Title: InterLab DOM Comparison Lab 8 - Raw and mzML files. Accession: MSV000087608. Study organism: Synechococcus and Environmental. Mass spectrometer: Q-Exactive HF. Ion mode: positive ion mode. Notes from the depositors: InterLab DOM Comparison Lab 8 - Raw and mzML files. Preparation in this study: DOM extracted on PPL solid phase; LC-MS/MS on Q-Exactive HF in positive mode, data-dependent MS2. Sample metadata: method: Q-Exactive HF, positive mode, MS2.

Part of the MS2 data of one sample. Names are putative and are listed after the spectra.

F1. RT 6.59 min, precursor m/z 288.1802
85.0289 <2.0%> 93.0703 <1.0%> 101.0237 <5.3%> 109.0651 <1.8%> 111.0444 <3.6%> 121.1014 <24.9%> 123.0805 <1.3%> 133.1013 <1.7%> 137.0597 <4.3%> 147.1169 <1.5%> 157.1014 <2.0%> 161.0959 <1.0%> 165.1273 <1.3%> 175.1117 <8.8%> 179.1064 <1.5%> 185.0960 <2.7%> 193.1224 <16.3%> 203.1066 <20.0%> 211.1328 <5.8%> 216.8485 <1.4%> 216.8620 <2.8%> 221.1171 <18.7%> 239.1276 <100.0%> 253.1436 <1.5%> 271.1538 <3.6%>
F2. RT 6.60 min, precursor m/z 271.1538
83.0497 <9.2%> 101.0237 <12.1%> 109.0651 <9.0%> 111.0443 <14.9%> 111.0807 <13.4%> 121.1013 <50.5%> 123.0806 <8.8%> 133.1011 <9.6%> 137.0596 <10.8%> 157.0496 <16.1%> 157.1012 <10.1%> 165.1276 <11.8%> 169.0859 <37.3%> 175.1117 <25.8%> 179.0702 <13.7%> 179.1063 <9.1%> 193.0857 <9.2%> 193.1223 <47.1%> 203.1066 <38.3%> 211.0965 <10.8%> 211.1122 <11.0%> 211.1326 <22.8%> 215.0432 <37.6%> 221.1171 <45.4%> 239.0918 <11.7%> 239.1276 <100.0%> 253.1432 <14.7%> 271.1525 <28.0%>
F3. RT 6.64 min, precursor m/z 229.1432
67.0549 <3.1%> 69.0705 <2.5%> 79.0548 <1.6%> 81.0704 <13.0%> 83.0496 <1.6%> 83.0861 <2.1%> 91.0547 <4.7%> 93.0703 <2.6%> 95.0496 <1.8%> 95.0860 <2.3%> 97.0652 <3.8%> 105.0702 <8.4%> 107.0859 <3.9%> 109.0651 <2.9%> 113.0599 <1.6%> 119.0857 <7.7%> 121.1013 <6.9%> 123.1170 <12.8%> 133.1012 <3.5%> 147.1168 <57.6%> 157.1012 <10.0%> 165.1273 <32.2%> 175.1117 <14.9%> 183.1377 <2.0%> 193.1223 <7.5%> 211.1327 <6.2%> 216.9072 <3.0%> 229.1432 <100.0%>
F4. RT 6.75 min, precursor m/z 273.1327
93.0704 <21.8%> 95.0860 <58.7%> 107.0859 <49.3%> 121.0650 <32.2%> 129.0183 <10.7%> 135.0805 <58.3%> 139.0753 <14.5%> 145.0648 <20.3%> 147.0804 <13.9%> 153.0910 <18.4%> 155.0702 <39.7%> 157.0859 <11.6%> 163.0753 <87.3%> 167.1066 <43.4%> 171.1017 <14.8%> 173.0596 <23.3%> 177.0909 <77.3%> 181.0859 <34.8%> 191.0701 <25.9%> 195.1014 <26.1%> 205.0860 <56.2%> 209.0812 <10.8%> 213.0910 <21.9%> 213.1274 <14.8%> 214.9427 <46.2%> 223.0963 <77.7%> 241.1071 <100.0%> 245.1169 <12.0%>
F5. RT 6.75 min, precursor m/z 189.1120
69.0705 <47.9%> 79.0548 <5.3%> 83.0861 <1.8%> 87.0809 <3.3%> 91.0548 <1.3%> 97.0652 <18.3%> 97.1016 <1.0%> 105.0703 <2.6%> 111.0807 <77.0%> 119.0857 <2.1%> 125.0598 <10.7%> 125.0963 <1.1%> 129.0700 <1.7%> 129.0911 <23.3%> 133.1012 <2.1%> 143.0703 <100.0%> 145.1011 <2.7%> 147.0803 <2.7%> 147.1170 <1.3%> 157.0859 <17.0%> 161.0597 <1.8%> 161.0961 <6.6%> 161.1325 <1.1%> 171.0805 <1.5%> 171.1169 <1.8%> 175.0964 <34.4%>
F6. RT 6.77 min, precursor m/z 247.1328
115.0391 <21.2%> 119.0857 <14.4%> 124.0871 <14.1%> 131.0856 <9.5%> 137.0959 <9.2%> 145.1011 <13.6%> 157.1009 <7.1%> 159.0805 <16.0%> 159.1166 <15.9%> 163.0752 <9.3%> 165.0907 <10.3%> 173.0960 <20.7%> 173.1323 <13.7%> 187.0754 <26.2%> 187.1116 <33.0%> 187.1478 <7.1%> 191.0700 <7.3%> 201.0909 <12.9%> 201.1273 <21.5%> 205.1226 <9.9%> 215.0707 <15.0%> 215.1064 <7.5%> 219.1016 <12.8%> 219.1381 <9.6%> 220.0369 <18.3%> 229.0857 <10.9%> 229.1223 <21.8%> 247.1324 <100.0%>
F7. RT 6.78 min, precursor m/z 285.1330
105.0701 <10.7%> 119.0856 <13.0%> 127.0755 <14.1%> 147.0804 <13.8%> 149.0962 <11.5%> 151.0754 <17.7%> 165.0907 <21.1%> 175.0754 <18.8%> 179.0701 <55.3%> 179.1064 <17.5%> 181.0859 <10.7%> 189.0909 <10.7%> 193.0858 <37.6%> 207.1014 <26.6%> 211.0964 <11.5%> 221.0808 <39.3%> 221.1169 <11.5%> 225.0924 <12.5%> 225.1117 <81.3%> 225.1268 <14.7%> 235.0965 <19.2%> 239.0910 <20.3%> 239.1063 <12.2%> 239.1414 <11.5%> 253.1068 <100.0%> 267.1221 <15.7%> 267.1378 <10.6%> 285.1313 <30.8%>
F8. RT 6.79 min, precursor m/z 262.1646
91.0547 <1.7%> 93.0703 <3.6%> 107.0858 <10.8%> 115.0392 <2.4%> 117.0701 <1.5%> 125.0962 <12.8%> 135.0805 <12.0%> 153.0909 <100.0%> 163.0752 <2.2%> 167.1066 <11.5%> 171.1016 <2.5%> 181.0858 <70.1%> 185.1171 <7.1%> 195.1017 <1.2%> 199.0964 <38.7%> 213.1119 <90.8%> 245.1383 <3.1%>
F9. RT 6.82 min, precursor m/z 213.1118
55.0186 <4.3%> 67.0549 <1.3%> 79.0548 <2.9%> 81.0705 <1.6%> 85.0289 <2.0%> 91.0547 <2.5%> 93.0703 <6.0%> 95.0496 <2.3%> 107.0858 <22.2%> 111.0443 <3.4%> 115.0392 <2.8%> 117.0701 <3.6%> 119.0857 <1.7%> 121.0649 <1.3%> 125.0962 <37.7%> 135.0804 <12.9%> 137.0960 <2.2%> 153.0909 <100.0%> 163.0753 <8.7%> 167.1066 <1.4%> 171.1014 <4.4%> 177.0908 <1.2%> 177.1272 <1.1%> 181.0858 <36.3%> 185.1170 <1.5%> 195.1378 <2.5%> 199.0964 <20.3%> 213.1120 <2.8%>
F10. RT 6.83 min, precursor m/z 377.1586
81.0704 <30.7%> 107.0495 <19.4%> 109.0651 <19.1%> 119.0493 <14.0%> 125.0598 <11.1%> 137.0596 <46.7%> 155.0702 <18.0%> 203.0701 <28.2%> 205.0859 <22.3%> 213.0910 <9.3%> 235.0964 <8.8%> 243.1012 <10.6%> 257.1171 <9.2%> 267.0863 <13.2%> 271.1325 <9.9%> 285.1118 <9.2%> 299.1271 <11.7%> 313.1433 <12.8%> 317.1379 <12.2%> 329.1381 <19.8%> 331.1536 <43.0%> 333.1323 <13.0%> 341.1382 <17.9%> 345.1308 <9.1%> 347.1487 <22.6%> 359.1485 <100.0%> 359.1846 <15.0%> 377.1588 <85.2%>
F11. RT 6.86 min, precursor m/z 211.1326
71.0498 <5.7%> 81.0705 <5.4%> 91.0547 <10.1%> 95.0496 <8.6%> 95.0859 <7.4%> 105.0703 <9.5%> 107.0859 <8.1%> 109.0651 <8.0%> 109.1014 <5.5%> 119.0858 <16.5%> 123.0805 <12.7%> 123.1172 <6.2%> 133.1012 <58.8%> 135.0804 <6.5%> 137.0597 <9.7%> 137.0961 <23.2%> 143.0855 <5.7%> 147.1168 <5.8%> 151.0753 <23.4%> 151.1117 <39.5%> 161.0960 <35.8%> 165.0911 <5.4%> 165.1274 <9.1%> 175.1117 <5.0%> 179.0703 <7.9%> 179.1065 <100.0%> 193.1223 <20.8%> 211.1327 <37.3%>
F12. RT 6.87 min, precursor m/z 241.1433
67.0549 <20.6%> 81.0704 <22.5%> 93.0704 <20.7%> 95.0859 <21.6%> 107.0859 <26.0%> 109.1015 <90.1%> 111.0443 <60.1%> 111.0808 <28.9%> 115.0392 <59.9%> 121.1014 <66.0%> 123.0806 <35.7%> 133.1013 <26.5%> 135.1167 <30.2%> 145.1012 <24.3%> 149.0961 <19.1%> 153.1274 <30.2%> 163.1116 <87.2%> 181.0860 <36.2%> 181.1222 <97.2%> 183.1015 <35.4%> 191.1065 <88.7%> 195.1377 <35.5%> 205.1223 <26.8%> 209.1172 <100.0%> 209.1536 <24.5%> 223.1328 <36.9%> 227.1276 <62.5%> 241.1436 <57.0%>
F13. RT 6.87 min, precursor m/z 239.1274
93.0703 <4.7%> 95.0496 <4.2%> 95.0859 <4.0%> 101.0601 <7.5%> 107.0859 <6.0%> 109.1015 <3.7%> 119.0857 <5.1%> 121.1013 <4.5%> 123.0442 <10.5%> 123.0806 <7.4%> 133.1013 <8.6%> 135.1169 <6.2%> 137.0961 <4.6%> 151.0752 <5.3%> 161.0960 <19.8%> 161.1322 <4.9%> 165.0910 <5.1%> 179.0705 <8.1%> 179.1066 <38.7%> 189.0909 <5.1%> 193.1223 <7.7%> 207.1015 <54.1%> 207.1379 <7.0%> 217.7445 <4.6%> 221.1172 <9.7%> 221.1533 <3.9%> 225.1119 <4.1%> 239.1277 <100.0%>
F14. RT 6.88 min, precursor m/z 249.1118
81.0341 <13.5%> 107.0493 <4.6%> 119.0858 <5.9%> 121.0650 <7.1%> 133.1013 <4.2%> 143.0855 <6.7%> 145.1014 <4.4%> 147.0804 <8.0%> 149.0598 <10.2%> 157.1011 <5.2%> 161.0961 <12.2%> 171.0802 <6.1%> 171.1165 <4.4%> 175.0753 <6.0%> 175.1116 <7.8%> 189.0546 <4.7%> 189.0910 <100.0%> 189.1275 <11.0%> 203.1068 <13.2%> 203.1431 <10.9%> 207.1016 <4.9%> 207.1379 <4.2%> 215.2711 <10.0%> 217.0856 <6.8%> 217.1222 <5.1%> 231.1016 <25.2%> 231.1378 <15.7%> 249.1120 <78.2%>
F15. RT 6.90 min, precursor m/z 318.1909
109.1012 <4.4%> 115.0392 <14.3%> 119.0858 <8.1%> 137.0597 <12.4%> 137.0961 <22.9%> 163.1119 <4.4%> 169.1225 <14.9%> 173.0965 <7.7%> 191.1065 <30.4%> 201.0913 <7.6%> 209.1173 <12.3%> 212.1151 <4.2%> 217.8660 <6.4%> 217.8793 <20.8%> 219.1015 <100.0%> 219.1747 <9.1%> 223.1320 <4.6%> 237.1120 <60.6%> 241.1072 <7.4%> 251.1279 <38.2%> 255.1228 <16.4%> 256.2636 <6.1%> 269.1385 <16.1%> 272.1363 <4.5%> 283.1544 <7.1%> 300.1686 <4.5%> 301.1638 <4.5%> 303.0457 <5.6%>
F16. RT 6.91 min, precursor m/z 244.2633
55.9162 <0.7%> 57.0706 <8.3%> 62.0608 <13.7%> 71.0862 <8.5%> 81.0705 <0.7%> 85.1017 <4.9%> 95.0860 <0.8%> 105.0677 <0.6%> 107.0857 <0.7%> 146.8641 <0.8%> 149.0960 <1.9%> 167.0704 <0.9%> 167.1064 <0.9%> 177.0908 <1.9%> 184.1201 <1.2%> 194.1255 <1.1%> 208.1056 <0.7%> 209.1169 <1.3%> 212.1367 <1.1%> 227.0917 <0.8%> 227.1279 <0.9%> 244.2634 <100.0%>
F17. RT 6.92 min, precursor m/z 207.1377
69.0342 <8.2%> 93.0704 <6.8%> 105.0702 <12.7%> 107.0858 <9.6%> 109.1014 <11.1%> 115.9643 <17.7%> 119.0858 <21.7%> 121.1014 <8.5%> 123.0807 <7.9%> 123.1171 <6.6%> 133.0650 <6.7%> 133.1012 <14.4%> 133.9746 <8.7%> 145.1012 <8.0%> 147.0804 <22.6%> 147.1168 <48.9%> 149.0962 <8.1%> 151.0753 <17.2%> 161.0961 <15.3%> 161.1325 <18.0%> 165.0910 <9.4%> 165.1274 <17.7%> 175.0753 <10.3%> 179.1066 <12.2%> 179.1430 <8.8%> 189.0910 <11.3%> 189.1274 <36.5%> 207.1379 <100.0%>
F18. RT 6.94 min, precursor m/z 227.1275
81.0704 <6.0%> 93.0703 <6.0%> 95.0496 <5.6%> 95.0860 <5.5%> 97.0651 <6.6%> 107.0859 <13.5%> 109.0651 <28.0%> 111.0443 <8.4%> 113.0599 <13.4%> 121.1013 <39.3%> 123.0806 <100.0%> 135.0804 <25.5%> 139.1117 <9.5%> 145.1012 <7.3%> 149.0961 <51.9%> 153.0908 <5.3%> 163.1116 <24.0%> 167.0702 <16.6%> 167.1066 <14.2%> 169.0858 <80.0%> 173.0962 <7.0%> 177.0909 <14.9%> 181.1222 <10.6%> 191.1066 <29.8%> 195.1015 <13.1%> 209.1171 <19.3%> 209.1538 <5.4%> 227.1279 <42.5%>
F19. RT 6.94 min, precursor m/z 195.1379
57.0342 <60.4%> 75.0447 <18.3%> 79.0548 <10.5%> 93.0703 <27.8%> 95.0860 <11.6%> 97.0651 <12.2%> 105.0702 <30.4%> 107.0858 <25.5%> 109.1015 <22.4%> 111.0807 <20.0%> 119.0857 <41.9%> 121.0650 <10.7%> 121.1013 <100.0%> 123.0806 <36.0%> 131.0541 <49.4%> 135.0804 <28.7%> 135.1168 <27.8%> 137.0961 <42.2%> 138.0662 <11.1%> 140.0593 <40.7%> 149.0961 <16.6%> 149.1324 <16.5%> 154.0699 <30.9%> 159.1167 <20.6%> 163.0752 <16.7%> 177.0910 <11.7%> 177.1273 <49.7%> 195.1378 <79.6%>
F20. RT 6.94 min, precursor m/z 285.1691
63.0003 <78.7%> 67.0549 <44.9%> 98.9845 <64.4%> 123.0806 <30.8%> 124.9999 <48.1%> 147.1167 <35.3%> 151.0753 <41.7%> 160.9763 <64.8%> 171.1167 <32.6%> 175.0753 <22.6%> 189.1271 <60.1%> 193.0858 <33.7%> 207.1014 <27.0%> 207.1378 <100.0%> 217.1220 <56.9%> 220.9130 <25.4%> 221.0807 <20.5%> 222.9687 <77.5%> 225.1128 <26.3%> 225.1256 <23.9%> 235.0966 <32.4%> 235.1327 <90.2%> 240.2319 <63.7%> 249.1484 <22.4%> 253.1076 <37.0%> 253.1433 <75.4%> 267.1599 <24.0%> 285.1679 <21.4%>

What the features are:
F1 (288.1802): Ion formula C14H26NO5+; adduct and structure open.
Peak formulas, by exact mass: 101.0237 C4H5O3+ (loss of C10H21NO2) | 121.1014 C9H13+ (loss of C5H13NO5) | 137.0597 C8H9O2+ (loss of C6H17NO3) | 175.1117 C12H15O+ (loss of C2H11NO4) | 193.1224 C12H17O2+ (loss of C2H9NO3) | 203.1066 C13H15O2+ (loss of CH11NO3) | 211.1328 C12H19O3+ (loss of C2H7NO2) | 221.1171 C13H17O3+ (loss of CH9NO2) | 239.1276 C13H19O4+ (loss of CH7NO)
F2 (271.1538): C14H23O5+; most likely C14H22O5 as [M+H]+. No structure assigned.
Peak formulas, by exact mass: 83.0497 C5H7O+ (loss of C9H16O4) | 101.0237 C4H5O3+ (loss of C10H18O2) | 109.0651 C7H9O+ (loss of C7H14O4) | 111.0443 C6H7O2+ (loss of C8H16O3) | 111.0807 C7H11O+ (loss of C7H12O4) | 121.1013 C9H13+ (loss of C5H10O5) | 123.0806 C8H11O+ (loss of C6H12O4) | 133.1011 C10H13+ (loss of C4H10O5) | 137.0596 C8H9O2+ (loss of C6H14O3) | 157.0496 C7H9O4+ (loss of C7H14O) | 157.1012 C12H13+ (loss of C2H10O5) | 165.1276 C11H17O+ (loss of C3H6O4) | 169.0859 C9H13O3+ (loss of C5H10O2) | 175.1117 C12H15O+ (loss of C2H8O4) | 179.1063 C11H15O2+ (loss of C3H8O3) | 193.0857 C11H13O3+ (loss of C3H10O2) | 193.1223 C12H17O2+ (loss of C2H6O3) | 203.1066 C13H15O2+ (loss of CH8O3) | 211.0965 C11H15O4+ (loss of C3H8O) | 211.1326 C12H19O3+ (loss of C2H4O2) | 221.1171 C13H17O3+ (loss of CH6O2) | 239.1276 C13H19O4+ (loss of CH4O) | 253.1432 C14H21O4+ (loss of H2O) | 271.1525 C14H23O5+ precursor
F3 (229.1432): Level 3: C12H20O4 | [M+H]+ | FA 12:2;O2 or isomer.
Peak formulas, by exact mass: 67.0549 C5H7+ (loss of C7H14O4) | 69.0705 C5H9+ (loss of C7H12O4) | 79.0548 C6H7+ (loss of C6H14O4) | 81.0704 C6H9+ (loss of C6H12O4) | 83.0496 C5H7O+ (loss of C7H14O3) | 83.0861 C6H11+ (loss of C6H10O4) | 91.0547 C7H7+ (loss of C5H14O4) | 93.0703 C7H9+ (loss of C5H12O4) | 95.0496 C6H7O+ (loss of C6H14O3) | 95.0860 C7H11+ (loss of C5H10O4) | 97.0652 C6H9O+ (loss of C6H12O3) | 105.0702 C8H9+ (loss of C4H12O4) | 107.0859 C8H11+ (loss of C4H10O4) | 109.0651 C7H9O+ (loss of C5H12O3) | 113.0599 C6H9O2+ (loss of C6H12O2) | 119.0857 C9H11+ (loss of C3H10O4) | 121.1013 C9H13+ (loss of C3H8O4) | 123.1170 C9H15+ (loss of C3H6O4) | 133.1012 C10H13+ (loss of C2H8O4) | 147.1168 C11H15+ (loss of CH6O4) | 157.1012 C12H13+ (loss of H8O4) | 165.1273 C11H17O+ (loss of CH2O2 + H2O) | 175.1117 C12H15O+ (loss of 3 H2O) | 183.1377 C11H19O2+ (loss of CH2O2) | 193.1223 C12H17O2+ (loss of 2 H2O) | 229.1432 C12H21O4+ precursor
F4 (273.1327): C13H21O6+; most likely C13H20O6 as [M+H]+. No structure assigned.
Peak formulas, by exact mass: 93.0704 C7H9+ (loss of C6H12O6) | 95.0860 C7H11+ (loss of C6H10O6) | 107.0859 C8H11+ (loss of C5H10O6) | 121.0650 C8H9O+ (loss of C5H12O5) | 129.0183 C5H5O4+ (loss of C8H16O2) | 135.0805 C9H11O+ (loss of C4H10O5) | 139.0753 C8H11O2+ (loss of C5H10O4) | 145.0648 C10H9O+ (loss of C3H12O5) | 147.0804 C10H11O+ (loss of C3H10O5) | 153.0910 C9H13O2+ (loss of C4H8O4) | 155.0702 C8H11O3+ (loss of C5H10O3) | 157.0859 C8H13O3+ (loss of C5H8O3) | 163.0753 C10H11O2+ (loss of C3H10O4) | 167.1066 C10H15O2+ (loss of C3H6O4) | 171.1017 C9H15O3+ (loss of C4H6O3) | 173.0596 C11H9O2+ (loss of C2H12O4) | 177.0909 C11H13O2+ (loss of C2H8O4) | 181.0859 C10H13O3+ (loss of C3H8O3) | 191.0701 C11H11O3+ (loss of C2H10O3) | 195.1014 C11H15O3+ (loss of C2H6O3) | 205.0860 C12H13O3+ (loss of CH8O3) | 209.0812 C11H13O4+ (loss of C2H8O2) | 223.0963 C12H15O4+ (loss of CH6O2) | 241.1071 C12H17O5+ (loss of CH4O)
F5 (189.1120): C9H17O4+; most likely C9H16O4 as [M+H]+. No structure assigned.
Peak formulas, by exact mass: 69.0705 C5H9+ (loss of C4H8O4) | 79.0548 C6H7+ (loss of C3H10O4) | 97.0652 C6H9O+ (loss of C3H8O3) | 111.0807 C7H11O+ (loss of C2H6O3) | 125.0598 C7H9O2+ (loss of C2H8O2) | 129.0911 C7H13O2+ (loss of C2H4O2) | 143.0703 C7H11O3+ (loss of C2H6O) | 157.0859 C8H13O3+ (loss of CH4O) | 175.0964 C8H15O4+ (loss of CH2)
F6 (247.1328): Ion formula C15H19O3+; adduct and structure open.
Peak formulas, by exact mass: 115.0391 C5H7O3+ (loss of C10H12) | 119.0857 C9H11+ (loss of C6H8O3) | 131.0856 C10H11+ (loss of C5H8O3) | 137.0959 C9H13O+ (loss of C6H6O2) | 145.1011 C11H13+ (loss of C4H6O3) | 157.1009 C12H13+ (loss of C3H6O3) | 159.0805 C11H11O+ (loss of C4H8O2) | 159.1166 C12H15+ (loss of C3H4O3) | 163.0752 C10H11O2+ (loss of C5H8O) | 165.0907 C10H13O2+ (loss of C5H6O) | 173.0960 C12H13O+ (loss of C3H6O2) | 173.1323 C13H17+ (loss of C2H2O3) | 187.0754 C12H11O2+ (loss of C3H8O) | 187.1116 C13H15O+ (loss of C2H4O2) | 191.0700 C11H11O3+ (loss of C4H8) | 201.0909 C13H13O2+ (loss of C2H6O) | 201.1273 C14H17O+ (loss of CH2O2) | 205.1226 C13H17O2+ (loss of C2H2O) | 215.1064 C14H15O2+ (loss of CH4O) | 219.1016 C13H15O3+ (loss of C2H4) | 219.1381 C14H19O2+ (loss of CO) | 229.1223 C15H17O2+ (loss of H2O) | 247.1324 C15H19O3+ precursor
F7 (285.1330): C14H21O6+; most likely C14H20O6 as [M+H]+. No structure assigned.
Peak formulas, by exact mass: 105.0701 C8H9+ (loss of C6H12O6) | 119.0856 C9H11+ (loss of C5H10O6) | 127.0755 C7H11O2+ (loss of C7H10O4) | 147.0804 C10H11O+ (loss of C4H10O5) | 149.0962 C10H13O+ (loss of C4H8O5) | 151.0754 C9H11O2+ (loss of C5H10O4) | 165.0907 C10H13O2+ (loss of C4H8O4) | 175.0754 C11H11O2+ (loss of C3H10O4) | 179.0701 C10H11O3+ (loss of C4H10O3) | 179.1064 C11H15O2+ (loss of C3H6O4) | 181.0859 C10H13O3+ (loss of C4H8O3) | 189.0909 C12H13O2+ (loss of C2H8O4) | 193.0858 C11H13O3+ (loss of C3H8O3) | 207.1014 C12H15O3+ (loss of C2H6O3) | 211.0964 C11H15O4+ (loss of C3H6O2) | 221.0808 C12H13O4+ (loss of C2H8O2) | 221.1169 C13H17O3+ (loss of CH2O2 + H2O) | 225.1117 C12H17O4+ (loss of C2H4O2) | 235.0965 C13H15O4+ (loss of CH6O2) | 239.0910 C12H15O5+ (loss of C2H6O) | 253.1068 C13H17O5+ (loss of CH4O) | 285.1313 C14H21O6+ precursor
F8 (262.1646): Ion formula C12H24NO5+; adduct and structure open.
Peak formulas, by exact mass: 107.0858 C8H11+ (loss of C4H13NO5) | 125.0962 C8H13O+ (loss of C4H11NO4) | 135.0805 C9H11O+ (loss of C3H13NO4) | 153.0909 C9H13O2+ (loss of C3H11NO3) | 167.1066 C10H15O2+ (loss of C2H9NO3) | 181.0858 C10H13O3+ (loss of C2H11NO2) | 185.1171 C10H17O3+ (loss of C2H7NO2) | 199.0964 C10H15O4+ (loss of C2H9NO) | 213.1119 C11H17O4+ (loss of CH7NO)
F9 (213.1118): Ion formula C11H17O4+; adduct and structure open. Possibly formed in the source.
Peak formulas, by exact mass: 55.0186 C3H3O+ (loss of C8H14O3) | 93.0703 C7H9+ (loss of C4H8O4) | 107.0858 C8H11+ (loss of C3H6O4) | 125.0962 C8H13O+ (loss of C3H4O3) | 135.0804 C9H11O+ (loss of C2H6O3) | 153.0909 C9H13O2+ (loss of C2H4O2) | 163.0753 C10H11O2+ (loss of CH6O2) | 171.1014 C9H15O3+ (loss of C2H2O) | 181.0858 C10H13O3+ (loss of CH4O) | 199.0964 C10H15O4+ (loss of CH2) | 213.1120 C11H17O4+ precursor
F10 (377.1586): Ion formula C20H25O7+; adduct and structure open.
Peak formulas, by exact mass: 81.0704 C6H9+ | 107.0495 C7H7O+ | 109.0651 C7H9O+ | 119.0493 C8H7O+ | 125.0598 C7H9O2+ | 137.0596 C8H9O2+ | 155.0702 C8H11O3+ | 203.0701 C12H11O3+ (loss of C8H14O4) | 205.0859 C12H13O3+ (loss of C8H12O4) | 213.0910 C14H13O2+ (loss of C6H12O5) | 235.0964 C13H15O4+ (loss of C7H10O3) | 243.1012 C15H15O3+ (loss of C5H10O4) | 257.1171 C16H17O3+ (loss of C4H8O4) | 267.0863 C13H15O6+ (loss of C7H10O) | 271.1325 C17H19O3+ (loss of C3H6O4) | 285.1118 C17H17O4+ (loss of C3H8O3) | 313.1433 C19H21O4+ (loss of CH2O2 + H2O) | 329.1381 C19H21O5+ (loss of CH4O2) | 341.1382 C20H21O5+ (loss of 2 H2O) | 347.1487 C19H23O6+ (loss of CH2O) | 359.1485 C20H23O6+ (loss of H2O) | 377.1588 C20H25O7+ precursor
F11 (211.1326): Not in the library, but it fragments like Methyl jasmonate (CCC=CCC1C(=O)CCC1CC(=O)OC) offset by -14.0157 = -CH2. Ion C12H19O3+, neutral C12H18O3. Suggests one CH2 fewer (demethylated form or lower homolog). The scaffold is a hypothesis.
Peak formulas, by exact mass: 71.0498 C4H7O+ (loss of C8H12O2) | 81.0705 C6H9+ (loss of C6H10O3) | 91.0547 C7H7+ (loss of C5H12O3) | 95.0496 C6H7O+ (loss of C6H12O2) | 95.0859 C7H11+ (loss of C5H8O3) | 105.0703 C8H9+ (loss of C4H10O3) | 107.0859 C8H11+ (loss of C4H8O3) | 109.0651 C7H9O+ (loss of C5H10O2) | 109.1014 C8H13+ (loss of C4H6O3) | 119.0858 C9H11+ (loss of C3H8O3) | 123.0805 C8H11O+ (loss of C4H8O2) | 123.1172 C9H15+ (loss of C3H4O3) | 133.1012 C10H13+ (loss of C2H6O3) | 135.0804 C9H11O+ (loss of C3H8O2) | 137.0597 C8H9O2+ (loss of C4H10O) | 137.0961 C9H13O+ (loss of C3H6O2) | 147.1168 C11H15+ (loss of CH2O2 + H2O) | 151.0753 C9H11O2+ (loss of C3H8O) | 151.1117 C10H15O+ (loss of C2H4O2) | 161.0960 C11H13O+ (loss of CH6O2) | 165.0911 C10H13O2+ (loss of C2H6O) | 165.1274 C11H17O+ (loss of CH2O2) | 175.1117 C12H15O+ (loss of 2 H2O) | 179.1065 C11H15O2+ (loss of CH4O) | 193.1223 C12H17O2+ (loss of H2O) | 211.1327 C12H19O3+ precursor
F12 (241.1433): Ion formula C13H21O4+; adduct and structure open.
Peak formulas, by exact mass: 67.0549 C5H7+ (loss of C8H14O4) | 81.0704 C6H9+ (loss of C7H12O4) | 93.0704 C7H9+ (loss of C6H12O4) | 95.0859 C7H11+ (loss of C6H10O4) | 107.0859 C8H11+ (loss of C5H10O4) | 109.1015 C8H13+ (loss of C5H8O4) | 111.0443 C6H7O2+ (loss of C7H14O2) | 111.0808 C7H11O+ (loss of C6H10O3) | 115.0392 C5H7O3+ (loss of C8H14O) | 121.1014 C9H13+ (loss of C4H8O4) | 123.0806 C8H11O+ (loss of C5H10O3) | 133.1013 C10H13+ (loss of C3H8O4) | 135.1167 C10H15+ (loss of C3H6O4) | 145.1012 C11H13+ (loss of C2H8O4) | 149.0961 C10H13O+ (loss of C3H8O3) | 153.1274 C10H17O+ (loss of C3H4O3) | 163.1116 C11H15O+ (loss of C2H6O3) | 181.0860 C10H13O3+ (loss of C3H8O) | 181.1222 C11H17O2+ (loss of C2H4O2) | 183.1015 C10H15O3+ (loss of C3H6O) | 191.1065 C12H15O2+ (loss of CH6O2) | 195.1377 C12H19O2+ (loss of CH2O2) | 205.1223 C13H17O2+ (loss of 2 H2O) | 209.1172 C12H17O3+ (loss of CH4O) | 223.1328 C13H19O3+ (loss of H2O) | 227.1276 C12H19O4+ (loss of CH2) | 241.1436 C13H21O4+ precursor
F13 (239.1274): C13H19O4+; most likely C13H18O4 as [M+H]+. No structure assigned.
Peak formulas, by exact mass: 93.0703 C7H9+ (loss of C6H10O4) | 95.0496 C6H7O+ (loss of C7H12O3) | 95.0859 C7H11+ (loss of C6H8O4) | 101.0601 C5H9O2+ (loss of C8H10O2) | 107.0859 C8H11+ (loss of C5H8O4) | 109.1015 C8H13+ (loss of C5H6O4) | 119.0857 C9H11+ (loss of C4H8O4) | 121.1013 C9H13+ (loss of C4H6O4) | 123.0442 C7H7O2+ (loss of C6H12O2) | 123.0806 C8H11O+ (loss of C5H8O3) | 133.1013 C10H13+ (loss of C3H6O4) | 135.1169 C10H15+ (loss of C3H4O4) | 137.0961 C9H13O+ (loss of C4H6O3) | 151.0752 C9H11O2+ (loss of C4H8O2) | 161.0960 C11H13O+ (loss of C2H6O3) | 161.1322 C12H17+ (loss of CH2O4) | 165.0910 C10H13O2+ (loss of C3H6O2) | 179.0705 C10H11O3+ (loss of C3H8O) | 179.1066 C11H15O2+ (loss of C2H4O2) | 189.0909 C12H13O2+ (loss of CH6O2) | 193.1223 C12H17O2+ (loss of CH2O2) | 207.1015 C12H15O3+ (loss of CH4O) | 221.1172 C13H17O3+ (loss of H2O) | 225.1119 C12H17O4+ (loss of CH2) | 239.1277 C13H19O4+ precursor
F14 (249.1118): Ion formula C14H17O4+; adduct and structure open.
Peak formulas, by exact mass: 81.0341 C5H5O+ (loss of C9H12O3) | 107.0493 C7H7O+ (loss of C7H10O3) | 119.0858 C9H11+ (loss of C5H6O4) | 121.0650 C8H9O+ (loss of C6H8O3) | 133.1013 C10H13+ (loss of C4H4O4) | 143.0855 C11H11+ (loss of C3H6O4) | 145.1014 C11H13+ (loss of C3H4O4) | 147.0804 C10H11O+ (loss of C4H6O3) | 149.0598 C9H9O2+ (loss of C5H8O2) | 157.1011 C12H13+ (loss of C2H4O4) | 161.0961 C11H13O+ (loss of C3H4O3) | 171.0802 C12H11O+ (loss of C2H6O3) | 171.1165 C13H15+ (loss of CH2O4) | 175.0753 C11H11O2+ (loss of C3H6O2) | 175.1116 C12H15O+ (loss of C2H2O3) | 189.0546 C11H9O3+ (loss of C3H8O) | 189.0910 C12H13O2+ (loss of C2H4O2) | 203.1068 C13H15O2+ (loss of CH2O2) | 207.1016 C12H15O3+ (loss of C2H2O) | 217.0856 C13H13O3+ (loss of CH4O) | 231.1016 C14H15O3+ (loss of H2O) | 249.1120 C14H17O4+ precursor
F15 (318.1909): Ion formula C15H28NO6+; adduct and structure open.
Peak formulas, by exact mass: 109.1012 C8H13+ | 115.0392 C5H7O3+ | 119.0858 C9H11+ (loss of C6H17NO6) | 137.0597 C8H9O2+ (loss of C7H19NO4) | 137.0961 C9H13O+ (loss of C6H15NO5) | 163.1119 C11H15O+ (loss of C4H13NO5) | 169.1225 C10H17O2+ (loss of C5H11NO4) | 173.0965 C12H13O+ (loss of C3H15NO5) | 191.1065 C12H15O2+ (loss of C3H13NO4) | 201.0913 C13H13O2+ (loss of C2H15NO4) | 209.1173 C12H17O3+ (loss of C3H11NO3) | 219.1015 C13H15O3+ (loss of C2H13NO3) | 237.1120 C13H17O4+ (loss of C2H11NO2) | 241.1072 C12H17O5+ (loss of C3H11NO) | 251.1279 C14H19O4+ (loss of CH9NO2) | 255.1228 C13H19O5+ (loss of C2H9NO) | 269.1385 C14H21O5+ (loss of CH7NO) | 283.1544 C15H23O5+ (loss of H2O + NH3)
F16 (244.2633): C15H34NO+; most likely C15H33NO as [M+H]+. No structure assigned.
Peak formulas, by exact mass: 57.0706 C4H9+ (loss of C11H25NO) | 62.0608 C2H8NO+ (loss of C13H26) | 71.0862 C5H11+ (loss of C10H23NO) | 81.0705 C6H9+ (loss of C9H25NO) | 85.1017 C6H13+ (loss of C9H21NO) | 95.0860 C7H11+ (loss of C8H23NO) | 244.2634 C15H34NO+ precursor
Structure candidates for C15H33NO [M+H]+, most likely first: 2-(tridecan-2-ylamino)ethanol, CCCCCCCCCCCC(C)NCCO 15% | not listed 85%
F17 (207.1377): Ion formula C13H19O2+; adduct and structure open. Possibly an in-source product of F20.
Peak formulas, by exact mass: 69.0342 C4H5O+ (loss of C9H14O) | 93.0704 C7H9+ (loss of C6H10O2) | 105.0702 C8H9+ (loss of C5H10O2) | 107.0858 C8H11+ (loss of C5H8O2) | 109.1014 C8H13+ (loss of C5H6O2) | 119.0858 C9H11+ (loss of C4H8O2) | 121.1014 C9H13+ (loss of C4H6O2) | 123.0807 C8H11O+ (loss of C5H8O) | 123.1171 C9H15+ (loss of C4H4O2) | 133.0650 C9H9O+ (loss of C4H10O) | 133.1012 C10H13+ (loss of C3H6O2) | 145.1012 C11H13+ (loss of C2H6O2) | 147.0804 C10H11O+ (loss of C3H8O) | 147.1168 C11H15+ (loss of C2H4O2) | 149.0962 C10H13O+ (loss of C3H6O) | 151.0753 C9H11O2+ (loss of C4H8) | 161.0961 C11H13O+ (loss of C2H6O) | 161.1325 C12H17+ (loss of CH2O2) | 165.0910 C10H13O2+ (loss of C3H6) | 165.1274 C11H17O+ (loss of C2H2O) | 179.1066 C11H15O2+ (loss of C2H4) | 179.1430 C12H19O+ (loss of CO) | 189.1274 C13H17O+ (loss of H2O) | 207.1379 C13H19O2+ precursor
F18 (227.1275): Ion formula C12H19O4+; adduct and structure open. Co-elutes with F12, which gives this ion as a fragment: possibly formed in the source.
Peak formulas, by exact mass: 81.0704 C6H9+ (loss of C6H10O4) | 93.0703 C7H9+ (loss of C5H10O4) | 95.0496 C6H7O+ (loss of C6H12O3) | 95.0860 C7H11+ (loss of C5H8O4) | 97.0651 C6H9O+ (loss of C6H10O3) | 107.0859 C8H11+ (loss of C4H8O4) | 109.0651 C7H9O+ (loss of C5H10O3) | 111.0443 C6H7O2+ (loss of C6H12O2) | 113.0599 C6H9O2+ (loss of C6H10O2) | 121.1013 C9H13+ (loss of C3H6O4) | 123.0806 C8H11O+ (loss of C4H8O3) | 135.0804 C9H11O+ (loss of C3H8O3) | 139.1117 C9H15O+ (loss of C3H4O3) | 145.1012 C11H13+ (loss of CH6O4) | 149.0961 C10H13O+ (loss of C2H6O3) | 153.0908 C9H13O2+ (loss of C3H6O2) | 163.1116 C11H15O+ (loss of CH2O2 + H2O) | 167.0702 C9H11O3+ (loss of C3H8O) | 167.1066 C10H15O2+ (loss of C2H4O2) | 169.0858 C9H13O3+ (loss of C3H6O) | 173.0962 C12H13O+ (loss of 3 H2O) | 177.0909 C11H13O2+ (loss of CH6O2) | 181.1222 C11H17O2+ (loss of CH2O2) | 191.1066 C12H15O2+ (loss of 2 H2O) | 195.1015 C11H15O3+ (loss of CH4O) | 209.1171 C12H17O3+ (loss of H2O) | 227.1279 C12H19O4+ precursor
F19 (195.1379): Ion formula C12H19O2+; adduct and structure open.
Peak formulas, by exact mass: 57.0342 C3H5O+ (loss of C9H14O) | 75.0447 C3H7O2+ (loss of C9H12) | 79.0548 C6H7+ (loss of C6H12O2) | 93.0703 C7H9+ (loss of C5H10O2) | 95.0860 C7H11+ (loss of C5H8O2) | 97.0651 C6H9O+ (loss of C6H10O) | 105.0702 C8H9+ (loss of C4H10O2) | 107.0858 C8H11+ (loss of C4H8O2) | 109.1015 C8H13+ (loss of C4H6O2) | 111.0807 C7H11O+ (loss of C5H8O) | 119.0857 C9H11+ (loss of C3H8O2) | 121.0650 C8H9O+ (loss of C4H10O) | 121.1013 C9H13+ (loss of C3H6O2) | 123.0806 C8H11O+ (loss of C4H8O) | 135.0804 C9H11O+ (loss of C3H8O) | 135.1168 C10H15+ (loss of C2H4O2) | 137.0961 C9H13O+ (loss of C3H6O) | 149.0961 C10H13O+ (loss of C2H6O) | 149.1324 C11H17+ (loss of CH2O2) | 159.1167 C12H15+ (loss of 2 H2O) | 177.1273 C12H17O+ (loss of H2O) | 195.1378 C12H19O2+ precursor
F20 (285.1691): C15H25O5+; most likely C15H24O5 as [M+H]+. No structure assigned.
Peak formulas, by exact mass: 67.0549 C5H7+ | 123.0806 C8H11O+ (loss of C7H14O4) | 147.1167 C11H15+ (loss of C4H10O5) | 151.0753 C9H11O2+ (loss of C6H14O3) | 171.1167 C13H15+ (loss of C2H10O5) | 189.1271 C13H17O+ (loss of C2H8O4) | 207.1014 C12H15O3+ (loss of C3H10O2) | 207.1378 C13H19O2+ (loss of C2H6O3) | 217.1220 C14H17O2+ (loss of CH8O3) | 225.1128 C12H17O4+ (loss of C3H8O) | 235.1327 C14H19O3+ (loss of CH6O2) | 249.1484 C15H21O3+ (loss of 2 H2O) | 253.1433 C14H21O4+ (loss of CH4O) | 267.1599 C15H23O4+ (loss of H2O) | 285.1679 C15H25O5+ precursor
